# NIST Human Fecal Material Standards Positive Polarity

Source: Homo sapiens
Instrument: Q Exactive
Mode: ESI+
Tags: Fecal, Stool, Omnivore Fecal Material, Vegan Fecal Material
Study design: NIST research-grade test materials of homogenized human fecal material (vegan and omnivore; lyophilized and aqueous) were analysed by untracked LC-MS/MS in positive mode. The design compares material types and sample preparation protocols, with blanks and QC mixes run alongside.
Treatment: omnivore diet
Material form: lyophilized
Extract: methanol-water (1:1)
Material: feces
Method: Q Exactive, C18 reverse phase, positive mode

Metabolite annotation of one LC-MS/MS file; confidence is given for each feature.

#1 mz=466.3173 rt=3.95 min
81.070 [15.7] "C6H9+", 95.086 [20.6] "C7H11+", 107.086 [13.1] "C8H11+", 109.102 [15.7] "C8H13+",
160.076 [100.0] "C10H10NO+", 251.180 [21.6] "C19H23+", 253.196 [18.7] "C19H25+", 269.191 [17.0],
271.207 [15.9] "C19H27O+", 395.295 [16.1]
Composition C26H44NO6+; not identified further. (p = 0.94)

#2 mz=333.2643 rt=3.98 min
67.055 [46.5] "C5H7+", 81.070 [77.3] "C6H9+", 85.101 [21.6] "C6H13+", 95.086 [67.9] "C7H11+",
109.102 [36.4] "C8H13+", 113.097 [20.3] "C7H13O+", 123.117 [29.8] "C9H15+", 130.066 [44.2],
149.133 [20.8] "C11H17+", 279.233 [100.0] "C18H31O2+ (3 H2O lost)"
Likely formula C18H36O5 ([M+H]+, ion C18H37O5+). Class: Fatty Acyls. (p = 0.98).
Chance of each structure for C18H36O5 [M+H]+: 5% CCCCCC(O)C(O)CC(O)CCCCCCCCC(=O)O (in silico); 4% 9,10,13-trihydroxystearic acid, CCCCCC(O)CCC(O)C(O)CCCCCCCC(=O)O; 3% 9,12,13-trihydroxyoctadecanoic acid, CCCCCC(O)C(O)CCC(O)CCCCCCCC(=O)O (in silico); 88% none of these

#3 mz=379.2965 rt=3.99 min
67.055 [13.5] "C5H7+", 72.081 [63.6] "C4H10N+", 81.070 [17.8] "C6H9+", 175.076 [13.1] "C11H11O2+",
245.191 [16.2] "C17H25O+", 273.186 [14.2], 344.259 [41.4] "C22H34NO2+ (H2O + NH3 lost)", 361.286 [100.0] "C22H37N2O2+ (H2O lost)",
362.289 [25.6], 379.297 [32.3] "C22H39N2O3+ precursor"
Likely formula C22H38N2O3 ([M+H]+, ion C22H39N2O3+). (p = 0.89)

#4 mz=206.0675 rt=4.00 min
59.991 [3.1], 84.960 [4.5], 88.022 [26.5] "C3H6NS+", 116.053 [100.0] "C5H10NS+ (C3H6OS lost)",
117.057 [5.2], 206.067 [13.9] "C8H16NOS2+ precursor"
Likely formula C8H15NOS2 ([M+H]+, ion C8H16NOS2+). (p = 0.99).
Chance of each structure for C8H15NOS2 [M+H]+: 17% oxiran-2-ylmethyl N,N-diethylcarbamodithioate, CCN(CC)C(=S)SCC1CO1; 9% 2-oxopropyl N,N-diethylcarbamodithioate, CCN(CC)C(=S)SCC(C)=O; 74% none of these

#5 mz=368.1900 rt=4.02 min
67.055 [22.1] "C5H7+", 81.070 [26.4] "C6H9+", 93.070 [27.0] "C7H9+", 95.086 [32.6] "C7H11+",
116.071 [37.3] "C5H10NO2+", 132.012 [100.0] "C4H6NO2S+", 133.102 [21.6] "C10H13+", 308.169 [72.4] "C17H26NO2S+ (C2H4O2 lost)",
322.184 [53.5] "C18H28NO2S+ (CH2O2 lost)", 368.190 [58.3] "C19H30NO4S+ precursor"
Likely formula C19H29NO4S ([M+H]+, ion C19H30NO4S+). (p = 0.90)

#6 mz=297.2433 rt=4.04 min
67.055 [74.3] "C5H7+", 69.070 [36.1] "C5H9+", 81.070 [100.0] "C6H9+", 93.070 [25.9] "C7H9+",
95.086 [98.9] "C7H11+", 97.102 [26.0] "C7H13+", 109.102 [65.1] "C8H13+", 121.102 [30.6] "C9H13+",
123.117 [29.3] "C9H15+", 279.233 [65.8] "C18H31O2+ (H2O lost)"
Tentative: FA 18:2;O (C18H32O3, [M+H]+). The places of the oxygens and of any double bond are not determined.

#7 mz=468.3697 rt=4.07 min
81.070 [32.1] "C6H9+", 109.102 [61.2] "C8H13+", 145.102 [44.3] "C11H13+", 171.117 [30.2] "C13H15+",
251.180 [29.9] "C19H23+", 297.222 [35.5], 379.300 [100.0] "C27H39O+ (H11NO4 lost)", 380.304 [32.0],
397.311 [85.6] "C27H41O2+ (H9NO3 lost)", 415.322 [61.7] "C27H43O3+ (2 H2O + NH3 lost)"
Likely formula C27H46O5 ([M+NH4]+, ion C27H50NO5+). Class: Steroids and steroid derivatives. (p = 0.95)

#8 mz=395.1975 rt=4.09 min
107.049 [40.2] "C7H7O+", 108.053 [3.2], 152.071 [4.8] "C8H10NO2+", 229.134 [22.9] "C14H17N2O+",
230.138 [3.7], 271.145 [6.0] "C16H19N2O2+", 289.155 [100.0] "C16H21N2O3+", 290.159 [19.9],
395.197 [6.9] "C23H27N2O4+ precursor"
Likely formula C23H26N2O4 ([M+H]+, ion C23H27N2O4+). (p = 0.98)
